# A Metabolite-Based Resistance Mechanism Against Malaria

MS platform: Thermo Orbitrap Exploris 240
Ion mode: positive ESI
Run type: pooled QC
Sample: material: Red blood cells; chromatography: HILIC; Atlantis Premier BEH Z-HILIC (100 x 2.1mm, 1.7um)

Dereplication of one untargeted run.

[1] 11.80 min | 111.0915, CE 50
42.034 1 C2H4N+ loss of C4H7N
43.054 2 C3H7+ loss of C3H4N2
70.065 17 C4H8N+ loss of C2H3N
111.092 100 precursor
Which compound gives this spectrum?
Composition C6H11N2+; not identified further. Confidence 0.99.

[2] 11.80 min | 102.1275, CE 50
46.065 6 C2H8N+ loss of C4H8
58.065 9 C3H8N+ loss of C3H8
74.097 15 C4H12N+ loss of C2H4
81.027 4
96.110 3
102.128 100 precursor
Best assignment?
Composition C6H16N+; not identified further. Class: Organonitrogen compounds. Confidence 1.00.

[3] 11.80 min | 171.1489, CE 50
46.065 84 C2H8N+ loss of C7H11NO
55.054 40 C4H7+ loss of C5H12N2O
72.044 100 C3H6NO+ loss of C6H13N
89.071 41 C3H9N2O+ loss of C6H10
171.150 54 precursor
Identity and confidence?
C9H19N2O+; most likely C9H18N2O as [M+H]+. No structure assigned. Class: Organic carbonic acids and derivatives. Confidence 0.99.
Chance of each structure for C9H18N2O [M+H]+: 3-Cyclohexyl-1,1-dimethylurea, CN(C)C(=O)NC1CCCCC1 0.31 | not listed 0.69

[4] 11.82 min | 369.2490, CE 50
58.065 74 C3H8N+
70.065 7 C4H8N+
81.033 3 C5H5O+
84.081 61 C5H10N+
116.107 9 C6H14NO+
128.107 5 C7H14NO+
144.102 5 C7H14NO2+
150.092 3
241.154 28 C12H21N2O3+ loss of C6H12N2O
369.249 100 precursor
What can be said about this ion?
Best ion formula, uncertain: C18H33N4O4+. Confidence 0.77.

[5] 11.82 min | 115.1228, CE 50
44.049 7 C2H6N+ loss of C4H9N
55.054 28 C4H7+ loss of C2H8N2
70.065 10 C4H8N+ loss of C2H7N
72.081 100 C4H10N+ loss of C2H5N
87.091 3
98.097 3
115.123 7 precursor
Identity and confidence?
C6H15N2+; most likely C6H14N2 as [M+H]+. No structure assigned. Confidence 0.74.
Chance of each structure for C6H14N2 [M+H]+: 2,4,5-trimethylimidazolidine, CC1NC(C)C(C)N1 0.05 | 2-methyl-1,3-diazepane, CC1NCCCCN1 0.04 | N'-ethenylbutane-1,4-diamine, C=CNCCCCN 0.04 | 2-(aziridin-1-yl)-2-methylpropan-1-amine, CC(C)(CN)N1CC1 0.03 | not listed 0.84

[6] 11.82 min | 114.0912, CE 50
43.018 8 C2H3O+ loss of C4H9N
44.049 100 C2H6N+ loss of C4H6O
55.054 6 C4H7+ loss of C2H5NO
68.050 6 C4H6N+ loss of C2H6O
70.065 6 C4H8N+ loss of C2H4O
72.081 30 C4H10N+ loss of C2H2O
86.060 13 C4H8NO+ loss of C2H4
86.071 8
114.091 31 precursor
What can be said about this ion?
Composition C6H12NO+; not identified further. Confidence 0.97.

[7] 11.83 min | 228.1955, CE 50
55.054 14 C4H7+ loss of C9H19NO2
58.065 13 C3H8N+ loss of C10H18O2
60.081 21 C3H10N+ loss of C10H16O2
67.055 12 C5H7+ loss of C8H19NO2
70.065 100 C4H8N+ loss of C9H18O2
121.155 11
124.076 23 C7H10NO+ loss of C6H16O
131.964 10
141.102 17
169.097 18
Best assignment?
Composition C13H26NO2+; not identified further. Confidence 0.98.

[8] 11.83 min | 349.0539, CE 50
97.028 12 C5H5O2+
137.046 100 C5H5N4O+ from *n1cnc2c(O)ncnc21
Identity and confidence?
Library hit: Inosine-5'-monophosphate; C10H13N4O8P; [M+H]+; O=P(O)(O)OCC1OC(n2cnc3c(O)ncnc32)C(O)C1O. Belongs to Purine nucleotides.

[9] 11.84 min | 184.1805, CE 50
60.032 28
70.065 33 C4H8N+ loss of C6H14N2
72.081 100 C4H10N+ loss of C6H12N2
86.097 47 C5H12N+ loss of C5H10N2
96.080 36 C6H10N+ loss of C4H12N2
113.108 50 C6H13N2+ loss of C4H9N
Best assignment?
Composition C10H22N3+; not identified further. Confidence 1.00.

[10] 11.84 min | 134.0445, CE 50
43.018 11 C2H3O+ loss of C2H5NO3
46.029 13 CH4NO+ loss of C3H4O3
47.023 4
70.029 6 C3H4NO+ loss of CH2O2 + H2O
72.081 17
74.024 100 C2H4NO2+ loss of C2H4O2
88.039 42 C3H6NO2+ loss of CH2O2
116.035 6 C4H6NO3+ loss of H2O
134.045 6 precursor
Annotation?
Aspartic acid, C4H7NO4, [M+H]+, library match (level 2). SMILES NC(CC(=O)O)C(=O)O

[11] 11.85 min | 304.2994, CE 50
58.065 38 C3H8N+
91.054 100 C7H7+
202.889 3
212.237 24 C14H30N+ loss of C7H8
256.782 3
304.299 65 precursor
What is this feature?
Composition C21H38N+; not identified further. Class: Benzene and substituted derivatives. Confidence 1.00.

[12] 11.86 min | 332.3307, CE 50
58.065 35 C3H8N+
91.054 100 C7H7+
240.268 23 C16H34N+ loss of C7H8
332.331 52 precursor
Which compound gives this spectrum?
[M]+ of C23H42N: Benzyl-dimethyl-tetradecylammonium, CCCCCCCCCCCCCC[N+](C)(C)Cc1ccccc1, or an isomer much like it. Class: Benzene and substituted derivatives. Confidence 0.97.
Chance of each structure for C23H42N [M]+: Benzyl-dimethyl-tetradecylammonium, CCCCCCCCCCCCCC[N+](C)(C)Cc1ccccc1 0.97 | not listed 0.03

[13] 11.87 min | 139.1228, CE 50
42.034 5 C2H4N+ loss of C6H11N
70.065 5 C4H8N+ loss of C4H7N
92.110 11
97.077 4 C5H9N2+ loss of C3H6
98.097 11 C6H12N+ loss of C2H3N
111.092 15 C6H11N2+ loss of C2H4
121.040 5
132.137 4
139.123 100 precursor
Which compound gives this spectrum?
Composition C8H15N2+; not identified further. Confidence 1.00.

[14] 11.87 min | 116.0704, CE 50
70.065 100 C4H8N+ pyrrolinium (proline/pyrrolidine immonium)
72.081 25 C4H10N+ loss of CO2
73.084 8
74.024 6 C2H4NO2+ loss of C3H6
98.097 17
106.009 6
116.071 38 precursor
Annotation?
Proline, O=C(O)C1CCCN1; C5H9NO2, [M+H]+. No standard was run. Confidence 0.94.
Chance of each structure for C5H9NO2 [M+H]+: Proline, O=C(O)C1CCCN1 0.94 | not listed 0.06

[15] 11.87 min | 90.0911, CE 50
44.049 100 C2H6N+ loss of C2H6O
72.081 54 C4H10N+ loss of H2O
90.091 30 precursor
What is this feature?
C4H12NO+; most likely C4H11NO as [M+H]+. No structure assigned. Class: Organonitrogen compounds. Confidence 0.99.
Chance of each structure for C4H11NO [M+H]+: 2-(ethylamino)ethanol, CCNCCO 0.27 | Dimethylethanolamine, CN(C)CCO 0.25 | 3-(methylamino)propan-1-ol, CNCCCO 0.05 | not listed 0.43

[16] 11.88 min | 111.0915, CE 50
70.065 19 C4H8N+ loss of C2H3N
75.914 1
101.009 1
111.092 100 precursor
Identity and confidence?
Composition C6H11N2+; not identified further. Confidence 0.99.

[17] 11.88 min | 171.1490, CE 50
46.065 100 C2H8N+ loss of C7H11NO
55.054 22 C4H7+ loss of C5H12N2O
72.044 96 C3H6NO+ loss of C6H13N
83.086 30 C6H11+ from *C1CCCCC1
89.071 42 C3H9N2O+ loss of C6H10
171.150 32 precursor
Identity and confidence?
3-Cyclohexyl-1,1-dimethylurea, CN(C)C(=O)NC1CCCCC1; C9H18N2O, [M+H]+. No standard was run. Class: Organic carbonic acids and derivatives. Confidence 0.92.
Chance of each structure for C9H18N2O [M+H]+: 3-Cyclohexyl-1,1-dimethylurea, CN(C)C(=O)NC1CCCCC1 0.92 | not listed 0.08

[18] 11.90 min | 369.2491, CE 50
58.065 75 C3H8N+
70.065 7 C4H8N+
84.081 63 C5H10N+
116.107 8 C6H14NO+
241.155 25 C12H21N2O3+ loss of C6H12N2O
340.813 6
369.250 100 precursor
Annotation?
Best ion formula, uncertain: C18H33N4O4+. Confidence 0.77.

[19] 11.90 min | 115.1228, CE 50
44.049 5 C2H6N+ loss of C4H9N
55.054 24 C4H7+ loss of C2H8N2
55.057 4
70.065 9 C4H8N+ loss of C2H7N
72.081 100 C4H10N+ loss of C2H5N
75.083 3
87.092 6 C4H11N2+ loss of C2H4
98.096 5 C6H12N+ loss of NH3
106.845 3
115.123 11 precursor
What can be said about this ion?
C6H15N2+; most likely C6H14N2 as [M+H]+. No structure assigned. Confidence 0.74.
Chance of each structure for C6H14N2 [M+H]+: 2,4,5-trimethylimidazolidine, CC1NC(C)C(C)N1 0.05 | 2-methyl-1,3-diazepane, CC1NCCCCN1 0.04 | N'-ethenylbutane-1,4-diamine, C=CNCCCCN 0.04 | 2-(aziridin-1-yl)-2-methylpropan-1-amine, CC(C)(CN)N1CC1 0.03 | not listed 0.84

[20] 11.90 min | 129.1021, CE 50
83.061 19 C4H7N2+ loss of C2H6O
94.895 16
112.100 40
129.102 100 precursor
Identity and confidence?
Composition C6H13N2O+; not identified further. Confidence 0.99.
